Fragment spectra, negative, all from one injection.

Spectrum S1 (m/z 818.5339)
strong (>30%): 303.2327 [C18H32NaO2-]
medium (5-30%): 59.0128 60.9958 60.9988 78.9578 87.0917 100.0077 140.0109 141.9581 143.8854 204.2022 281.2473 [C16H34NaO2-] 302.2379 311.2961 [C20H39O2-] 420.9035 464.3134 [C21H48NNaO6P-] 478.1146
What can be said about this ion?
[M-H+HCOONa]- of PE O-38:5, C43H78NO7P. Another ion of the same compound would help confirm this. Confidence 0.91. It comes off at 659 s.

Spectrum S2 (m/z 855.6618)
strong (>30%): 78.9580 168.0425 [C8H8O4-•] 795.6420 [C46H88N2O6P- (C2H4O2 lost)]
medium (5-30%): 61.0064 284.2700 302.1830 304.2381 315.9699 711.6891 [C45H91O5- (C3HN2O3P lost)] 711.8057
weak (<5%): 66.9037 101.0775 111.0707 113.0675 189.0278 270.9729 273.9641 734.3325
Which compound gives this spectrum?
Lipid: SM 42:3;O2 (C47H91N2O6P, [M+HCOO]-). It comes off at 670 s.

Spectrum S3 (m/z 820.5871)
strong (>30%): 303.2332 [C20H31O2-] 337.3123 [C22H41O2-]
medium (5-30%): 61.0023 61.9872 78.9578 96.0285 119.0021 140.0112 [C6H4O4-•] 159.0268 168.0423 196.0376 260.1279 [C8H23NO6P-] 283.2632 311.2957 [C20H39O2-] 329.2500 [C22H33O2-] 333.3255 350.1418 [C21H20NO4-] 357.2795 489.3932 596.0184
Best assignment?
PE 20:4_22:1, C47H84NO8P, [M-H]-; phosphatidylethanolamine by its class-specific fragments. Chain lengths come from the fragments; sn-positions and double-bond positions are open. It comes off at 676 s.

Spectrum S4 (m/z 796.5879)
strong (>30%): 283.2644 [C18H35O2-] 305.2485 [C20H33O2-]
medium (5-30%): 78.9577 168.0421 214.9248 279.2335 [C18H31O2-]
weak (<5%): 60.9561 93.0846 165.1318 206.2219 224.0694
Annotation?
C45H83NO8P-; most likely C45H84NO8P as [M-H]-. No structure assigned. Likely class: Glycerophospholipids. Confidence 0.97. It comes off at 644 s.
Structure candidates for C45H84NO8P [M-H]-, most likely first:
  22% CCCCCCCCC=CCC=CCC=CCCCC(=O)OC(COC(=O)CCCCCCCCCCCCCCCCC)COP(=O)(O)OCCN(C)C
  6% CCCCCCCCC=CCC=CCC=CCCCC(=O)OCC(COP(=O)(O)OCCN(C)C)OC(=O)CCCCCCCCCCCCCCCCC
  72% not listed

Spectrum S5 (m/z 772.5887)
strong (>30%): 255.2332 [C16H31O2-] 281.2491 [C18H33O2-] 283.2648 [C18H35O2-] 309.2803 [C20H37O2-]
medium (5-30%): 61.0049 78.9582 168.0430 [C4H11NO4P-]
weak (<5%): 61.0017 224.0693 [C7H15NO5P-] 279.2335 322.7166 327.0044 705.6735
Which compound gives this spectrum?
C43H83NO8P-; most likely C43H84NO8P as [M-H]-. No structure assigned. Confidence 0.95. It comes off at 665 s.

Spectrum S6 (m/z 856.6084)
strong (>30%): 283.2639 305.2484 [C20H33O2-]
medium (5-30%): 60.9990 61.0020 78.9578 204.1167 302.1857
What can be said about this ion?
C47H87NO10P-; most likely C46H86NO8P as [M+HCOO]-. No structure assigned. Likely class: Glycerophospholipids. Confidence 0.95. It comes off at 655 s.

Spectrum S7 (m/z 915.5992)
strong (>30%): 78.9579 152.9946 241.0130 [C6H10O8P-] 305.2492 [C20H33O2-] 311.2961 [C20H39O2-]
medium (5-30%): 223.0012 [C6H8O7P-] 283.2647 [C18H35O2-] 297.0384 [C9H14O9P-] 593.6671 685.0604 704.9983 915.6058 [C49H88O13P- precursor]
Identity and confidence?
Head-group and chain ions give phosphatidylinositol: PI 20:0_20:3, C49H89O13P, [M-H]-. It comes off at 652 s.

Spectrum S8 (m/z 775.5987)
strong (>30%): 78.9580 168.0425 [C8H8O4-•] 715.5750
medium (5-30%): 60.9979 61.0008 77.0250 [C2H5O3-] 146.8339 239.7358 324.9193 397.7006 517.8257
What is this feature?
Level 3: SM 36:1;O2 | C41H83N2O6P | [M+HCOO]-. It comes off at 632 s.

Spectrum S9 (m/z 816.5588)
strong (>30%): 78.9580 269.2489 [C17H33O2-] 279.2327 283.2425 309.2796 327.2332
medium (5-30%): 61.0019 61.9546 140.0112 [C6H4O4-•] 174.1530 285.2568 302.1934 [C22H24N-] 303.2327 432.0154 449.3060 780.4221
Identity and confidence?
[M-H]- of PE 20:1_22:6, C47H80NO8P (rule-based lipid annotation). It comes off at 622 s.

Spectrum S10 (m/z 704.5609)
strong (>30%): 255.2328 [C16H31O2-]
weak (<5%): 60.9971 78.9578 119.0226 141.8913 291.9151 302.1931 466.3305 [C23H49NO6P-] 614.9009 704.5567 [C39H79NO7P- precursor]
What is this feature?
The ion is C39H79NO7P-. Likely class: Glycerophospholipids. Confidence 0.98. It comes off at 654 s.

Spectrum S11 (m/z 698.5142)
strong (>30%): 279.2331 [C18H31O2-]
medium (5-30%): 78.9579 218.8365 232.0566 255.2329 [C16H31O2-] 279.2672 511.5289 [C37H67- (C2H6NO7P lost)]
weak (<5%): 121.8307 250.7937 565.4736
What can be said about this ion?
C39H73NO7P-; most likely C39H74NO7P as [M-H]-. No structure assigned. Likely class: Glycerophospholipids. Confidence 0.95. It comes off at 631 s.

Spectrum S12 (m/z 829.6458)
strong (>30%): 78.9579 168.0425 [C8H8O4-•] 769.6221
medium (5-30%): 61.0001 61.0033 558.6962
What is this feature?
Level 3: SM 40:2;O2 | C45H89N2O6P | [M+HCOO]-. It comes off at 669 s.

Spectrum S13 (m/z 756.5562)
strong (>30%): 279.2330 [C18H31O2-] 297.2808 [C19H37O2-]
medium (5-30%): 60.9961 78.9578 140.0108 281.2476 295.2641 [C19H35O2-]
weak (<5%): 244.0438 288.7347 298.2383 307.2659 723.7148
What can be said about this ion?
C42H79NO8P-; most likely C42H80NO8P as [M-H]-. No structure assigned. Likely class: Glycerophospholipids. Confidence 0.97. It comes off at 661 s.

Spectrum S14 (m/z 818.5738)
strong (>30%): 283.2437 [C21H31-] 311.2964 [C20H39O2-] 327.2338 [C22H31O2-]
medium (5-30%): 61.0001 78.9577 140.0112 [C6H4O4-•] 177.8073 303.2332 [C20H31O2-] 469.3789 543.7501
What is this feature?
Head-group and chain ions give phosphatidylethanolamine: PE 20:0_22:6, C47H82NO8P, [M-H]-. It comes off at 665 s.

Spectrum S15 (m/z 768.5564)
strong (>30%): 283.2647 [C18H35O2-] 305.2490 [C20H33O2-]
medium (5-30%): 60.9988 61.0019 90.9438 140.0110 177.7996 296.1425 [C15H23NO3P-] 714.2781 763.1367
Which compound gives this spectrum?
[M-H]- of PE 18:0_20:3, C43H80NO8P (rule-based lipid annotation). Chain lengths come from the fragments; sn-positions and double-bond positions are open. It comes off at 661 s.

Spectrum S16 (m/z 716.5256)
strong (>30%): 255.2332 [C16H31O2-] 281.2490 [C18H33O2-]
medium (5-30%): 78.9579 168.0421
weak (<5%): 61.0043 64.9928 140.0111 196.0378 516.5395 710.8043
Which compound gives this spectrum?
Lipid: PE 16:0_18:1 (C39H76NO8P, [M-H]-). It comes off at 637 s.

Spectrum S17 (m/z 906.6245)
strong (>30%): 311.2957 [C20H39O2-] 327.2323 [C15H36O5P-]
medium (5-30%): 73.9278 78.9580 168.0412 237.2606 [C17H33-] 238.9759 283.2439 [C21H31-]
Best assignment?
C51H89NO10P-; most likely C50H88NO8P as [M+HCOO]-. No structure assigned. Likely class: Glycerophospholipids. Confidence 0.99. It comes off at 654 s.

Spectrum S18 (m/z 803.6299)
strong (>30%): 78.9580 168.0425 [C8H8O4-•] 743.6101 [C42H84N2O6P- (C2H4O2 lost)]
medium (5-30%): 61.0013 114.1209 119.1216 146.9501 [C3O5P-] 224.7704 580.5357 [C36H70NO4-] 620.4853 755.9944
What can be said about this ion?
[M+HCOO]- of SM 38:1;O2, C43H87N2O6P (rule-based lipid annotation). It comes off at 672 s.

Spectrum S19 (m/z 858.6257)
strong (>30%): 279.2332 [C18H31O2-] 311.2965 [C20H39O2-]
medium (5-30%): 61.0006 78.9579 302.2340 [C16H32NO4-] 307.2645 [C20H35O2-] 503.5927
weak (<5%): 86.1167 148.8954 168.0439 [C4H11NO4P-] 246.0494 320.8976
What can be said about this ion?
C47H89NO10P-; most likely C46H88NO8P as [M+HCOO]-. No structure assigned. Likely class: Glycerophospholipids. Confidence 0.95. It comes off at 676 s.

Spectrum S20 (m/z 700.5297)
strong (>30%): 255.2328 [C16H31O2-] 281.2486 [C18H33O2-]
medium (5-30%): 78.9577
weak (<5%): 61.0009 99.0971 140.0112 152.9946 196.0379 [C5H11NO5P-] 253.2178 302.1928 [C22H24N-] 436.2841 459.7884
What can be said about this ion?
C39H75NO7P-; most likely C39H76NO7P as [M-H]-. No structure assigned. Likely class: Glycerophospholipids. Confidence 0.99. It comes off at 662 s.

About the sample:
Source: Mus musculus
Acquired on: Thermo Q Exactive HF-X Orbitrap
Study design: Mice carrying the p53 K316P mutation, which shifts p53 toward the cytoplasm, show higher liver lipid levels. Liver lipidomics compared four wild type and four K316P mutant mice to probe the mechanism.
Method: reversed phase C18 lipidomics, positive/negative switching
Genotype: p53 K316P mutant
Strain: C57BL/6J
Extract: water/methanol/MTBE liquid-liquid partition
Material: liver
Project: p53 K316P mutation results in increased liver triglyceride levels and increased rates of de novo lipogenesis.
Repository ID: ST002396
